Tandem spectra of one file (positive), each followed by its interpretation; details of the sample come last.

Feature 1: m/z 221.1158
221.1143,168 [precursor]
206.0961,103
203.1068,233 [C13H15O2+ (H2O lost)]
175.1108,71 [C12H15O+ (CH2O2 lost)]
162.0976,97
161.0954,999 [C11H13O+ (C2H4O2 lost)]
161.0605,42
146.0706,106
133.1008,63 [C10H13+ (C3H4O3 lost)]
The ion is C13H17O3+. Confidence 1.00. RT 448 s.

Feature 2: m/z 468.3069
468.3084,999 [precursor]
466.3500,318
466.2760,73
465.2719,59
450.3001,353
448.3253,47
413.2074,43
407.2484,77
407.2077,40
404.2557,63 [C20H39NO5P+ (C2H8O2 lost)]
401.2185,41
373.8725,39
328.2865,200
327.2878,929 [C20H39O3+]
326.9767,39
315.2736,47
314.2756,152
313.2706,238 [C19H37O3+]
296.2976,71
296.2641,51
281.1378,85
272.2548,51
263.0595,55
254.2496,66
233.9384,39
226.2553,81
216.0665,97
181.9927,42
181.1349,41
163.1457,53
155.0072,104
149.1337,57
140.0721,76
121.1030,63
107.0872,41
99.1201,40
[M+H]+ of LPE 17:0, C22H46NO7P (rule-based lipid annotation). RT 452 s.

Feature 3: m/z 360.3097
343.2851,184
326.2802,80
325.2723,489 [C20H37O3+ (H2O + NH3 lost)]
323.2488,54
307.2595,174
298.2443,41
297.2420,230 [C18H33O3+ (C2H9NO lost)]
280.2350,222
279.2305,999 [C18H31O2+ (C2H11NO2 lost)]
262.2224,56
261.2176,198
243.2098,91 [C18H27+]
201.1445,103
185.1544,80
179.1420,117 [C12H19O+]
173.1169,86 [C9H17O3+]
165.1269,65 [C11H17O+]
163.0736,58
161.1283,55
159.1034,47
155.1059,90 [C9H15O2+]
149.1329,108
147.1182,71
139.1097,111
137.1327,155 [C10H17+]
135.1154,125 [C10H15+]
133.1019,90
131.0861,45
123.1187,142
121.1014,139 [C9H13+]
119.0858,56 [C9H11+]
109.1014,227 [C8H13+]
95.0852,232 [C7H11+]
93.0700,48 [C7H9+]
85.0639,41 [C5H9O+]
81.0685,193 [C6H9+]
C20H42NO4+; most likely C20H38O4 as [M+NH4]+. No structure assigned. Class: Fatty Acyls. Confidence 0.92. RT 454 s.

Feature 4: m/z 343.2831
343.2804,163 [precursor]
326.2757,68
325.2734,285 [C20H37O3+ (H2O lost)]
308.2673,49
307.2609,82 [C20H35O2+ (2 H2O lost)]
297.2397,326 [C18H33O3+ (C2H6O lost)]
280.2320,146
279.2313,999 [C18H31O2+ (C2H8O2 lost)]
261.2189,405 [C18H29O+ (C2H10O3 lost)]
243.2061,115
201.1465,100 [C11H21O3+]
179.1418,79 [C12H19O+]
173.1189,108
165.1286,64
161.1322,86 [C12H17+]
155.1052,90 [C9H15O2+]
151.1098,77
149.1313,69 [C11H17+]
147.1144,145
145.0995,88 [C11H13+]
139.1105,73 [C9H15O+]
137.1317,51 [C10H17+]
137.0942,64
135.1183,121
131.0837,60
125.0947,55 [C8H13O+]
123.1160,180 [C9H15+]
121.1000,94 [C9H13+]
119.0819,71
109.1011,238 [C8H13+]
107.0851,90 [C8H11+]
97.1019,63
95.0851,345 [C7H11+]
85.0639,55 [C5H9O+]
83.0846,83 [C6H11+]
81.0691,258 [C6H9+]
The ion is C20H39O4+. Class: Fatty Acyls. Confidence 1.00. Co-elutes with scan 3, which gives this ion as a fragment: possibly formed in the source. RT 456 s.

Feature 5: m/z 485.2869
482.3578,55
467.2810,51
449.2661,102 [C22H42O7P+ (2 H2O lost)]
314.2773,128
313.2724,999 [C19H37O3+]
155.0094,47 [C3H8O5P+]
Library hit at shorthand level: LPG 16:0 | C22H45O9P | [M+H]+. RT 456 s.

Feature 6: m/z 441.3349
441.3358,999 [precursor]
439.3582,86
424.3291,179
423.3239,696 [C29H43O2+ (H2O lost)]
395.3241,82
341.2461,74 [C23H33O2+]
291.1925,116 [C18H27O3+]
265.1793,104 [C16H25O3+]
259.1671,67 [C17H23O2+]
247.1683,203 [C16H23O2+]
233.1522,169 [C15H21O2+]
219.1728,82 [C15H23O+]
205.1910,78
203.1772,157 [C15H23+]
201.1626,242 [C15H21+]
193.1570,66 [C13H21O+]
191.1772,201
189.1625,189 [C14H21+]
187.1463,142 [C14H19+]
178.1676,59
177.1633,586 [C13H21+]
175.1485,96
173.1296,158
163.1462,151
161.1317,115 [C12H17+]
159.1159,193 [C12H15+]
149.1301,77
147.1175,76
145.1004,167 [C11H13+]
135.1182,83
133.0990,91
131.0855,65 [C10H11+]
123.1168,117 [C9H15+]
121.1003,206 [C9H13+]
109.1000,155 [C8H13+]
95.0843,104 [C7H11+]
The ion is C29H45O3+. Confidence 1.00. RT 457 s.

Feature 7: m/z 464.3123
464.3124,999 [precursor]
462.3657,8
447.3022,8
446.3014,40 [C23H45NO5P+ (H2O lost)]
427.3587,26
421.2670,14 [C21H42O6P+ (C2H5N lost)]
409.3527,14
390.2779,22
311.3106,13
310.3111,61
293.3024,32
292.2975,207 [C20H38N+]
233.1909,11
198.0521,24 [C5H13NO5P+]
173.0161,13
155.0090,25 [C3H8O5P+]
142.0224,10
81.0691,16 [C6H9+]
C23H47NO6P+; most likely C23H46NO6P as [M+H]+. No structure assigned. Confidence 0.95. RT 461 s.
Possible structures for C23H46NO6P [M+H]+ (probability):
- CCCCCC=CCC=CCCCCCCCCNCCOP(=O)(O)OCC(O)CO (in silico) 0.14
- other 0.86

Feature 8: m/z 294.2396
294.2407,973 [precursor]
290.8889,104
284.1746,88
284.1298,75
283.8665,98
278.2151,144
277.2120,999 [C16H30NaO2+ (NH3 lost)]
275.1591,127
273.9245,134
247.9624,131
241.1878,69
241.0819,78
239.1298,114
238.9017,62
217.2063,72
212.9652,65
207.1386,69
195.1359,104 [C10H20NaO2+ (C6H13N lost)]
190.9624,78
189.0083,88
180.9604,82
175.1447,65
161.1289,137
154.9439,166
151.1120,173 [C10H15O+]
147.1175,124
133.0695,78
131.0025,75
126.0913,101 [C7H12NO+]
123.1145,82
105.0701,91 [C8H9+]
93.0650,91
84.9630,131
The ion is C16H33NNaO2+. This ion alone may not settle the call. Confidence 0.93. RT 463 s.

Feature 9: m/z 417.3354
415.3139,164
401.3328,62
400.3289,275
399.3262,999 [C27H43O2+ (H2O lost)]
381.3110,40 [C27H41O+ (2 H2O lost)]
359.2903,63 [C24H39O2+ (C3H6O lost)]
289.2216,66
263.2070,54
257.2271,71
243.2123,168
237.1856,54
235.1668,45 [C15H23O2+]
223.1644,123
215.1753,68
203.1759,83
202.0597,41
201.1630,121 [C15H21+]
193.1566,78 [C13H21O+]
189.1641,93
187.1468,103 [C14H19+]
175.1457,65
161.1319,80 [C12H17+]
157.1024,43
147.1175,129
135.1160,101 [C10H15+]
134.0280,70
133.1004,102 [C10H13+]
121.0972,42
119.0849,106 [C9H11+]
95.0832,64
81.0716,46
The ion is C27H45O3+. Confidence 1.00. RT 466 s.

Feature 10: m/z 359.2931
359.2935,999 [precursor]
357.2462,87
343.2962,30
341.2811,81 [C24H37O+ (H2O lost)]
324.2695,35
323.2747,50
301.1393,27
277.2155,50 [C18H29O2+ (C6H10 lost)]
263.1986,48 [C17H27O2+ (C7H12 lost)]
250.1860,28
249.1845,84 [C16H25O2+]
245.0911,40
237.1887,45
235.1648,39
231.2096,42 [C17H27+]
223.1656,55
221.1538,28 [C14H21O2+]
205.1979,37
205.1555,48
203.1777,59 [C15H23+]
195.1358,83 [C12H19O2+]
191.1747,24
191.1469,28
189.1650,44
181.1229,28
177.1603,49
169.1201,28
163.1483,120 [C12H19+]
149.1310,167 [C11H17+]
135.1155,138 [C10H15+]
133.1003,71 [C10H13+]
123.1155,32 [C9H15+]
121.1024,86
109.0989,29
107.0826,35
81.0701,61 [C6H9+]
The ion is C24H39O2+. Possibly formed in the source. Confidence 1.00. RT 467 s.

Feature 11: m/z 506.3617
506.3599,999 [precursor]
504.3398,29
503.3605,67
481.2883,17
480.2749,32
465.3335,17 [C24H50O6P+ (C2H3N lost)]
453.2672,48
452.2790,70
452.1848,19
451.2833,35
434.2654,70 [C21H41NO6P+ (C5H12 lost)]
433.2317,19
401.3445,21
398.2410,20
339.2891,106 [C21H39O3+]
321.7067,21
315.1656,20
279.1171,26
240.0994,133
187.1513,18
185.0763,37
184.1352,17
184.0722,327 [C5H15NO4P+]
181.0229,79
166.0650,54 [C12H8N+]
149.1292,26
149.0601,17
136.0466,21
133.0924,17
124.9991,160 [C2H6O4P+]
115.0773,17
105.1021,22
104.1067,276 [C5H14NO+]
104.0735,23
95.0839,20
86.0958,81 [C5H12N+]
The ion is C26H53NO6P+. Confidence 0.91. RT 468 s.

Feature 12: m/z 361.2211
359.2943,455
341.2818,59
263.1977,53 [C17H27O2+ (CH6O5 lost)]
260.1573,54
259.1527,457 [C13H23O5+]
209.1508,51
195.1347,48
186.0866,90
185.0796,992 [C9H13O4+]
163.1490,57
157.0117,120 [C6H5O5+]
149.1342,81
139.0020,150
135.1142,51
129.0173,999 [C5H5O4+]
121.1011,54 [C9H13+]
The ion is C18H33O7+. Confidence 1.00. RT 469 s.

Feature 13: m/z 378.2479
362.2202,60
361.2209,238 [C18H33O7+ (NH3 lost)]
359.2855,44
287.1466,89
260.1619,122 [C16H22NO2+]
259.1548,731 [C16H21NO2+•]
186.0818,146
185.0795,999 [C9H13O4+]
157.0108,68
147.0286,54 [C5H7O5+]
139.0030,186
130.0221,78
129.0178,705 [C5H5O4+]
111.0045,40
The ion is C18H36NO7+. Confidence 1.00. RT 469 s.

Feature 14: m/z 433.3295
433.3302,999 [precursor]
416.3244,44
415.3205,385 [C27H43O3+ (H2O lost)]
357.2767,58 [C24H37O2+ (C3H8O2 lost)]
274.2230,94
273.2207,825 [C19H29O+]
256.2152,95
255.2092,557 [C19H27+]
173.1297,51
161.1314,141 [C12H17+]
159.1170,92 [C12H15+]
147.1149,77
113.0586,45 [C6H9O2+]
The ion is C27H45O4+. Confidence 1.00. RT 474 s.

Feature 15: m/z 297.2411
297.2399,222 [precursor]
295.3015,70
281.0780,59
280.2358,106
279.2290,999 [C18H31O2+ (H2O lost)]
277.1744,47
275.1711,51
275.1312,45
261.2212,119 [C18H29O+ (2 H2O lost)]
255.2094,53
246.9859,86
243.2071,86
240.0901,43
217.0759,47
181.1600,96
173.1301,59
165.1387,47
165.0958,50
163.1487,60
154.9385,102
153.1259,56 [C10H17O+]
149.1320,56 [C11H17+]
147.1163,156 [C11H15+]
145.1001,99 [C11H13+]
137.1343,52
131.0851,60 [C10H11+]
125.0972,63
123.1180,61
121.0985,112
119.0841,84 [C9H11+]
99.0791,363 [C6H11O+]
95.0836,130
95.0188,44
92.0606,58
83.0503,58
81.0692,103 [C6H9+]
The ion is C18H33O3+. Confidence 1.00. RT 475 s.

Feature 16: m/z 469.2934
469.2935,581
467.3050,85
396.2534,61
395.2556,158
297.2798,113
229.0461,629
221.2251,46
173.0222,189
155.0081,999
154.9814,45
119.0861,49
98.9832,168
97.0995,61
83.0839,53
Not annotated. RT 476 s.

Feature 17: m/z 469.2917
469.2932,607 [precursor]
467.3416,41
396.2577,49
395.2491,128
297.2805,52
261.2551,51 [C19H33+]
230.0494,52
229.0449,500 [C6H14O7P+]
173.0184,218
155.0093,999 [C3H8O5P+]
137.1363,43
109.1016,41 [C8H13+]
98.9826,191 [H4O4P+]
95.0823,43
Lipid LPG O-16:1 (C22H45O8P, [M+H]+); chains and positions are not fixed. Confidence 0.90. RT 477 s.

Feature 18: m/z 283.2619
283.2617,487 [precursor]
281.2461,151
266.2556,155
265.2518,999 [C18H33O+ (H2O lost)]
248.2463,153
247.2399,416 [C18H31+ (2 H2O lost)]
213.1853,92
209.1893,97 [C14H25O+ (C4H10O lost)]
199.1704,96
195.1733,122 [C13H23O+ (C5H12O lost)]
185.1523,219 [C11H21O2+ (C7H14 lost)]
181.1575,131 [C12H21O+]
177.1618,108
171.1361,166 [C10H19O2+]
167.1439,92
165.1638,90 [C12H21+]
163.1468,151
157.1210,98 [C9H17O2+]
153.1280,151
149.1295,204
139.1104,267 [C9H15O+]
135.1180,140
129.0905,132 [C7H13O2+]
125.0957,147 [C8H13O+]
123.1157,132 [C9H15+]
121.0989,164
115.0739,112 [C6H11O2+]
111.1162,103 [C8H15+]
111.0795,104 [C7H11O+]
107.0859,135 [C8H11+]
97.1015,165 [C7H13+]
97.0648,140 [C6H9O+]
95.0853,93 [C7H11+]
85.1001,134 [C6H13+]
83.0855,193 [C6H11+]
81.0678,90
The ion is C18H35O2+. Confidence 1.00. RT 489 s.

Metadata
Organism: Mus musculus
Mass spectrometer: maXis
Study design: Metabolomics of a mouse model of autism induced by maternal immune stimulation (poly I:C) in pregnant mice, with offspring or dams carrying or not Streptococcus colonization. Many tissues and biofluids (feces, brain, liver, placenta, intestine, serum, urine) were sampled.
Sample: material: feces
Project: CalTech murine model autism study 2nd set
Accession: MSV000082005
